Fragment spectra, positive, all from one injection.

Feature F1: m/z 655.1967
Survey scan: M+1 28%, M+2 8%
strong (>30%): 152.071 [C8H10NO2+]
medium (5-30%): 110.061 [C6H8NO+] 153.074
weak (<5%): 111.064 328.103
Result: Composition C28H35N2O16+; not identified further. Class: Organooxygen compounds. RT 1.7 min. Collision energy 15.
Ranked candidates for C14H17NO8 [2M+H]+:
  0.30 Acetaminophen glucuronide, CC(=O)Nc1ccc(OC2OC(C(=O)O)C(O)C(O)C2O)cc1
  0.70 not listed

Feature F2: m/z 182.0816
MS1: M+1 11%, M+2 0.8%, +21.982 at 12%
strong (>30%): 108.045 [C6H6NO+]
medium (5-30%): 140.071 [C7H10NO2+] 155.057
weak (<5%): 102.032 106.011 108.020 108.952 109.048 109.094 117.141 121.053 122.062 123.068 124.014 126.031 128.045 130.905 133.870 133.994 136.030 136.053 137.031 138.102 148.041 149.045 152.010 152.102 152.156 152.874 152.946 154.013 156.056 158.853 162.095 165.042 170.078
Result: Composition C9H12NO3+; not identified further. RT 1.7 min. Collision energy 15.

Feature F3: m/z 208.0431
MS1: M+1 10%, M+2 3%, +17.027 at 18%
strong (>30%): 121.011 [C7H5S+] 149.006 [C8H5OS+] 166.033 [C8H8NOS+]
medium (5-30%): 104.050 [C7H6N+] 122.060 [C7H8NO+] 125.071 133.053 148.022 [C8H6NS+] 150.011 165.027 167.036 168.029 208.044 [C10H10NO2S+ (precursor)]
weak (<5%): 105.058 108.070 109.077 119.007 122.006 122.012 122.017 122.021 123.007 129.073 132.044 134.055 137.975 138.036 [C7H8NS+] 149.029 150.000 150.999 151.004 153.067 164.017 165.100 167.017 190.033
Result: Composition C10H10NO2S+; not identified further. RT 2.1 min. Collision energy 15.

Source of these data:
MS platform: Waters SYNAPT G2-S
